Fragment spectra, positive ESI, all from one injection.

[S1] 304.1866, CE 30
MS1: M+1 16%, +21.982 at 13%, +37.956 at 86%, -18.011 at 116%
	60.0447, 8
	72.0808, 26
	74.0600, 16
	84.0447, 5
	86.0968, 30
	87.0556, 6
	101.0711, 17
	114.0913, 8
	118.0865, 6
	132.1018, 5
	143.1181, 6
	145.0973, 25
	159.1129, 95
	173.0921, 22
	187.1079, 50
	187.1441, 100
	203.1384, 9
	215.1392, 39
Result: Ion C13H26N3O5+, likely [M+H]+ of C13H25N3O5; structure open. Retention time: 5.6 min.
Fragment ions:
215.1392 = C10H19N2O3+
203.1384 = C9H19N2O3+
187.1441 = C9H19N2O2+
187.1079 = C8H15N2O3+
173.0921 = C7H13N2O3+
159.1129 = C7H15N2O2+
145.0973 = C6H13N2O2+
143.1181 = C7H15N2O+
132.1018 = C6H14NO2+
118.0865 = C5H12NO2+
114.0913 = C6H12NO+
101.0711 = C4H9N2O+
87.0556 = C3H7N2O+
86.0968 = C5H12N+
84.0447 = C4H6NO+
74.0600 = C3H8NO+
72.0808 = C4H10N+
60.0447 = C2H6NO+
Possible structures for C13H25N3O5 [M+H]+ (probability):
Thr-Ala-Ile, CCC(C)C(NC(=O)C(C)NC(=O)C(N)C(C)O)C(=O)O 11%
none of these 89%

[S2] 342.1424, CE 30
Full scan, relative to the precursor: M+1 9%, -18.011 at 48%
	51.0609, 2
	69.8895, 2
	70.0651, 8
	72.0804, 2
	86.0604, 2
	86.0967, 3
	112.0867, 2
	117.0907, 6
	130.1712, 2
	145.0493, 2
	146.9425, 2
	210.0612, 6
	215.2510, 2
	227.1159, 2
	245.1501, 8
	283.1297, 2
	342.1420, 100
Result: Ion C13H25KN3O5+, likely [M+K]+ of C13H25N3O5; structure open. Another ion of the same compound would help confirm this. Retention time: 5.6 min.
Fragment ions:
342.1420 = C13H25KN3O5+ (precursor)
245.1501 = C11H21N2O4+
227.1159 = C9H20KN2O2+
145.0493 = C6H9O4+
117.0907 = C6H13O2+
112.0867 = C5H10N3+
86.0967 = C5H12N+
86.0604 = C4H8NO+
72.0804 = C4H10N+
70.0651 = C4H8N+

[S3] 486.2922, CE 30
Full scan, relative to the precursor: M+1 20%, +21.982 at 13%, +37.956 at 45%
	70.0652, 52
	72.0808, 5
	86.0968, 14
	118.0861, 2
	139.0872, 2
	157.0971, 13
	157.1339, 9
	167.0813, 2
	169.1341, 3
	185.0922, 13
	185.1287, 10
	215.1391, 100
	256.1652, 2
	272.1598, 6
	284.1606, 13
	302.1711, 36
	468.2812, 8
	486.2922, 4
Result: Ion C22H40N5O7+, likely [M+H]+ of C22H39N5O7; structure open. Class: Polypeptides. Retention time: 5.6 min.
Fragment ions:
486.2922 = C22H40N5O7+ (precursor)
468.2812 = C22H38N5O6+
302.1711 = C13H24N3O5+
284.1606 = C13H22N3O4+
272.1598 = C12H22N3O4+
215.1391 = C10H19N2O3+
185.1287 = C9H17N2O2+
185.0922 = C8H13N2O3+
157.1339 = C8H17N2O+
157.0971 = C7H13N2O2+
86.0968 = C5H12N+
72.0808 = C4H10N+
70.0652 = C4H8N+
Possible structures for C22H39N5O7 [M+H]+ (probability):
CC(C)CC(NC(=O)C(C)N)C(=O)NC(CO)C(=O)N1CCCC1C(=O)NC(C(=O)O)C(C)C (in silico) 6%
CC(C)CC(N)C(=O)NC(C)C(=O)NC(CO)C(=O)N1CCCC1C(=O)NC(C(=O)O)C(C)C (in silico) 6%
none of these 88%

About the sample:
Acquired on: Thermo Q Exactive HF hybrid Orbitrap
Preparation in this study: Intestinal content lysed in acetonitrile/methanol/ammonium bicarbonate, protein precipitated with methanol, MTBE liquid-liquid extraction, hydrophilic phase analysed by HILIC ( XBridge BEH Amide) on Q Exactive HF, positive mode.
Run type: pooled QC
Sample metadata: chromatography: HILIC; XBridge BEH Amide (100 x 2.1mm,2.5um); material: Feces
Project: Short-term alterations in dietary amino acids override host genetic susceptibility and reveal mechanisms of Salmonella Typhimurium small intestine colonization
